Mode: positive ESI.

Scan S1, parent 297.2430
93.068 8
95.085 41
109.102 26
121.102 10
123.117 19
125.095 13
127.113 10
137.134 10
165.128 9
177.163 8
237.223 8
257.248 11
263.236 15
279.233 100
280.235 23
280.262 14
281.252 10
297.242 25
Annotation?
The ion is C18H33O3+. Confidence 1.00. Elutes at 396 s.
Peak assignments: m/z 95.085 C7H11+ | m/z 109.102 C8H13+ | m/z 121.102 C9H13+ | m/z 123.117 C9H15+ | m/z 125.095 C8H13O+ | m/z 165.128 C11H17O+ | m/z 177.163 C13H21+ | m/z 279.233 C18H31O2+ | m/z 297.242 C18H33O3+ precursor

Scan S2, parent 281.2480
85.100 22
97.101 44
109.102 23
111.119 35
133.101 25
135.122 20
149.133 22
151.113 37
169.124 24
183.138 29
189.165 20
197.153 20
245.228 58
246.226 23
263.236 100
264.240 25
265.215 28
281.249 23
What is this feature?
The ion is C18H33O2+. Class: Fatty Acyls. Confidence 1.00. Elutes at 383 s.
Peak assignments: m/z 97.101 C7H13+ | m/z 109.102 C8H13+ | m/z 133.101 C10H13+ | m/z 149.133 C11H17+ | m/z 151.113 C10H15O+ | m/z 183.138 C11H19O2+ | m/z 197.153 C12H21O2+ | m/z 245.228 C18H29+ | m/z 263.236 C18H31O+ | m/z 265.215 C17H29O2+ | m/z 281.249 C18H33O2+ precursor

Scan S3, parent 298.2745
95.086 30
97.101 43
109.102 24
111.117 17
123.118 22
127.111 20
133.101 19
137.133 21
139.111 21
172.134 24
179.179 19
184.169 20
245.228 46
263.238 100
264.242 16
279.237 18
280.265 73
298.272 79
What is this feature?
The ion is C18H36NO2+. Confidence 1.00. Elutes at 392 s.
Peak assignments: m/z 95.086 C7H11+ | m/z 97.101 C7H13+ | m/z 109.102 C8H13+ | m/z 111.117 C8H15+ | m/z 127.111 C8H15O+ | m/z 133.101 C10H13+ | m/z 137.133 C10H17+ | m/z 139.111 C9H15O+ | m/z 172.134 C9H18NO2+ | m/z 179.179 C13H23+ | m/z 184.169 C11H22NO+ | m/z 245.228 C18H29+ | m/z 263.238 C18H31O+ | m/z 280.265 C18H34NO+ | m/z 298.272 C18H36NO2+ precursor

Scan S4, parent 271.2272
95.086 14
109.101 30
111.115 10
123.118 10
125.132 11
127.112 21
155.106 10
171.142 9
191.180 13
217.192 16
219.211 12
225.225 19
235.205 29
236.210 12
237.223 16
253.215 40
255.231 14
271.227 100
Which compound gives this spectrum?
The ion is C16H31O3+. Confidence 0.94. Elutes at 382 s.
Peak assignments: m/z 95.086 C7H11+ | m/z 109.101 C8H13+ | m/z 123.118 C9H15+ | m/z 125.132 C9H17+ | m/z 127.112 C8H15O+ | m/z 155.106 C9H15O2+ | m/z 191.180 C14H23+ | m/z 235.205 C16H27O+ | m/z 253.215 C16H29O2+ | m/z 271.227 C16H31O3+ precursor

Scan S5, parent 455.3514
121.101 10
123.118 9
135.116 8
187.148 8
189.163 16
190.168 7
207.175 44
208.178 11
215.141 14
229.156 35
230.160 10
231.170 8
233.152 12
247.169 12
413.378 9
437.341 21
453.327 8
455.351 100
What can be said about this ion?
The ion is C30H47O3+. Confidence 0.90. Elutes at 431 s.
Peak assignments: m/z 121.101 C9H13+ | m/z 135.116 C10H15+ | m/z 187.148 C14H19+ | m/z 189.163 C14H21+ | m/z 207.175 C14H23O+ | m/z 233.152 C15H21O2+ | m/z 247.169 C16H23O2+ | m/z 437.341 C30H45O2+ | m/z 455.351 C30H47O3+ precursor
Structure candidates, most likely first: Abruslactone A, CC12CC(OC1=O)C1(C)CCC3(C)C(=CCC4C5(C)CCC(O)C(C)(C)C5CCC43C)C1C2 as [M+H]+, p=7% | CC12CCC3(COC1O)C(O)CC1(C)C(=CCC4C5(C)CCC(O)C(C)(C)C5CCC41C)C3C2 as [M+H-H2O]+, p=4% | other, p=89%

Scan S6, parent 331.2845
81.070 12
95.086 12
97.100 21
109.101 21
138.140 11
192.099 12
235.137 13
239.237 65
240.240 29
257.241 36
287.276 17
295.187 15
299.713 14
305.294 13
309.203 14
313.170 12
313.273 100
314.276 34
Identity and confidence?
The ion is C19H39O4+. Confidence 1.00. Elutes at 450 s.
Peak assignments: m/z 81.070 C6H9+ | m/z 95.086 C7H11+ | m/z 97.100 C7H13+ | m/z 109.101 C8H13+ | m/z 239.237 C16H31O+ | m/z 313.273 C19H37O3+

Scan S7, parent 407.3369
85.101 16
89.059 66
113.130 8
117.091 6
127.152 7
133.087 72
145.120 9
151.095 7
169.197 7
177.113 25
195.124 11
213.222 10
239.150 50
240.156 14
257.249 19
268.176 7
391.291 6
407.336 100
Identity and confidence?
Level 3: C22H46O6 | [M+H]+ | Laureth-5 or isomer | C(CCC)CCCCCCCCOCCOCCOCCOCCOCCO Branching and double-bond position are not determined by this spectrum. Belongs to Organic oxygen compounds > Organooxygen compounds. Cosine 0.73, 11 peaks. Elutes at 417 s.
Peak assignments: m/z 85.101 C6H13+ | m/z 117.091 C6H13O2+ | m/z 239.150 C10H23O6+ | m/z 407.336 C22H47O6+ precursor

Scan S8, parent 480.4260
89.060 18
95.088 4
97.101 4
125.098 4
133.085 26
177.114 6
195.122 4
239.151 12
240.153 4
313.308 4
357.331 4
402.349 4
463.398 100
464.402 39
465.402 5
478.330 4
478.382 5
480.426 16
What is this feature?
Ion C26H58NO6+, likely [M+NH4]+ of C26H54O6; structure open. Class: Organooxygen compounds. Confidence 0.94. Elutes at 498 s.
Peak assignments: m/z 97.101 C7H13+ | m/z 195.122 C8H19O5+ | m/z 463.398 C26H55O6+ | m/z 480.426 C26H58NO6+ precursor
Structure candidates for C26H54O6 [M+NH4]+, most likely first: 2-[2-[2-[2-(2-hexadecoxyethoxy)ethoxy]ethoxy]ethoxy]ethanol, CCCCCCCCCCCCCCCCOCCOCCOCCOCCOCCO, p=46% | other, p=54%

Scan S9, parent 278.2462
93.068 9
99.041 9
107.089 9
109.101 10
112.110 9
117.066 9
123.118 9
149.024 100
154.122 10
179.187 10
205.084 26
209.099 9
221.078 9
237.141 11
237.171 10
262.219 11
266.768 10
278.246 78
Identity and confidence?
No annotation. Elutes at 442 s.

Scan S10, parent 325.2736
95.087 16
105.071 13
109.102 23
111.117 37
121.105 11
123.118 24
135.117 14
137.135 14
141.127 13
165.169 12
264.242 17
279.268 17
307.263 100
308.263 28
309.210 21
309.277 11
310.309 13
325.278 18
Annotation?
The ion is C20H37O3+. Confidence 0.95. Elutes at 434 s.
Peak assignments: m/z 109.102 C8H13+ | m/z 111.117 C8H15+ | m/z 135.117 C10H15+ | m/z 141.127 C9H17O+ | m/z 279.268 C19H35O+ | m/z 307.263 C20H35O2+ | m/z 325.278 C20H37O3+ precursor
Structure candidates for C20H36O3 [M+H]+, most likely first: CC(CCC1C(C)(O)CCC2C(C)(C)CCCC21C)CC(=O)O, p=43% | other, p=57%

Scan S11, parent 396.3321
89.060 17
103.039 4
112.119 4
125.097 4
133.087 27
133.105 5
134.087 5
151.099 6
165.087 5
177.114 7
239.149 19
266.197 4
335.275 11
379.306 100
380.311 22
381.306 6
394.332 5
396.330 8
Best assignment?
Ion C20H46NO6+, likely [M+NH4]+ of C20H42O6; structure open. Class: Organooxygen compounds. Confidence 0.93. Elutes at 379 s.
Peak assignments: m/z 89.060 C4H9O2+ | m/z 133.087 C6H13O3+ | m/z 239.149 C10H23O6+ | m/z 379.306 C20H43O6+ | m/z 396.330 C20H46NO6+ precursor
Structure candidates for C20H42O6 [M+NH4]+, most likely first: 2-[2-[2-[2-(2-decoxyethoxy)ethoxy]ethoxy]ethoxy]ethanol, CCCCCCCCCCOCCOCCOCCOCCOCCO, p=35% | CC(C)CCCCCCCOCCOCCOCCOCCOCCO, p=11% | CCCCCCC(C)CCOCCOCCOCCOCCOCCO, p=5% | CCCCC(C)CCCCOCCOCCOCCOCCOCCO, p=5% | CCCCCCCC(C)COCCOCCOCCOCCOCCO, p=5% | other, p=39%

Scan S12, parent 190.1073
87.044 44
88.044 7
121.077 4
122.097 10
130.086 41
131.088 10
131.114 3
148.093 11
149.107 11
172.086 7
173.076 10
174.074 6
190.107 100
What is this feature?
The ion is C8H16NO4+. Confidence 0.96. Elutes at 583 s.
Peak assignments: m/z 87.044 C4H7O2+ | m/z 130.086 C6H12NO2+ | m/z 190.107 C8H16NO4+ precursor

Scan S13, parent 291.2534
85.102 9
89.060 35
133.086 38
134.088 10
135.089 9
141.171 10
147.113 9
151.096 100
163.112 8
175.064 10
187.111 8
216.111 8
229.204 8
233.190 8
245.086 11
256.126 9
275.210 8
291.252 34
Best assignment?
Ion C16H35O4+, likely [M+H]+ of C16H34O4; structure open. Class: Organooxygen compounds. Confidence 0.97. Elutes at 379 s.
Peak assignments: m/z 85.102 C6H13+ | m/z 151.096 C6H15O4+ | m/z 291.252 C16H35O4+ precursor
Structure candidates for C16H34O4 [M+H]+, most likely first: 2-[2-(2-decoxyethoxy)ethoxy]ethanol, CCCCCCCCCCOCCOCCOCCO, p=38% | other, p=62%

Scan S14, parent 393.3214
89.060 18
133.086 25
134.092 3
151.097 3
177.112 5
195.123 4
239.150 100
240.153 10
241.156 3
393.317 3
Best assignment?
Ion C21H45O6+, likely [M+H]+ of C21H44O6; structure open. Class: Organooxygen compounds. Confidence 0.99. Elutes at 390 s.
Peak assignments: m/z 239.150 C10H23O6+ | m/z 393.317 C21H45O6+ precursor
Structure candidates for C21H44O6 [M+H]+, most likely first: 2-[2-[2-[2-(2-undecoxyethoxy)ethoxy]ethoxy]ethoxy]ethanol, CCCCCCCCCCCOCCOCCOCCOCCOCCO, p=18% | CCCCCCCCCC(C)OCCOCCOCCOCCOCCO, p=12% | other, p=70%

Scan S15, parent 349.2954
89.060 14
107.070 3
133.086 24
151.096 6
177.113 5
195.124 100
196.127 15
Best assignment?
Ion C19H41O5+, likely [M+H]+ of C19H40O5; structure open. Class: Organooxygen compounds. Confidence 0.98. Elutes at 390 s.
Peak assignments: m/z 151.096 C6H15O4+ | m/z 195.124 C8H19O5+
Structure candidates for C19H40O5 [M+H]+, most likely first: 2-[2-[2-(2-undecoxyethoxy)ethoxy]ethoxy]ethanol, CCCCCCCCCCCOCCOCCOCCOCCO, p=7% | 2-[2-[2-(2-undecan-2-yloxyethoxy)ethoxy]ethoxy]ethanol, CCCCCCCCCC(C)OCCOCCOCCOCCO, p=6% | other, p=87%

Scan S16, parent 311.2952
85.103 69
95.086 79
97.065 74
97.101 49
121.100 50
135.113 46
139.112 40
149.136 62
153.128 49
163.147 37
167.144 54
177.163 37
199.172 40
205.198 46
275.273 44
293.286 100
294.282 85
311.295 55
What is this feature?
The ion is C20H39O2+. Class: Fatty Acyls. Confidence 1.00. Elutes at 438 s.
Peak assignments: m/z 95.086 C7H11+ | m/z 97.065 C6H9O+ | m/z 97.101 C7H13+ | m/z 121.100 C9H13+ | m/z 139.112 C9H15O+ | m/z 153.128 C10H17O+ | m/z 167.144 C11H19O+ | m/z 275.273 C20H35+ | m/z 293.286 C20H37O+ | m/z 311.295 C20H39O2+ precursor

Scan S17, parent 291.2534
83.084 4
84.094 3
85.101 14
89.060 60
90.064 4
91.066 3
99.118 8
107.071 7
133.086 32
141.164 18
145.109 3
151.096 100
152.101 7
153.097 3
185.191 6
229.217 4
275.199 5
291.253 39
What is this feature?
Ion C16H35O4+, likely [M+H]+ of C16H34O4; structure open. Class: Organooxygen compounds. Confidence 0.92. Elutes at 370 s.
Peak assignments: m/z 85.101 C6H13+ | m/z 99.118 C7H15+ | m/z 107.071 C4H11O3+ | m/z 141.164 C10H21+ | m/z 151.096 C6H15O4+ | m/z 185.191 C12H25O+ | m/z 229.217 C14H29O2+ | m/z 291.253 C16H35O4+ precursor
Structure candidates for C16H34O4 [M+H]+, most likely first: 2-[2-(2-decoxyethoxy)ethoxy]ethanol, CCCCCCCCCCOCCOCCOCCO, p=30% | 2-[2-[2-(8-methylnonoxy)ethoxy]ethoxy]ethanol, CC(C)CCCCCCCOCCOCCOCCO, p=16% | 2-[2-[2-(7-methylnonoxy)ethoxy]ethoxy]ethanol, CCC(C)CCCCCCOCCOCCOCCO, p=6% | 2-[2-[2-(3-methylnonoxy)ethoxy]ethoxy]ethanol, CCCCCCC(C)CCOCCOCCOCCO, p=6% | other, p=42%

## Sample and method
Listed for the study as a whole: Homo sapiens, environmental samples
Instrument: maXis
Preparation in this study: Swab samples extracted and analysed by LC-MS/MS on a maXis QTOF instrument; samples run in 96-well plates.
Run details: material: house wall surface
Dataset: Amazon skin and environmental samples
Accession: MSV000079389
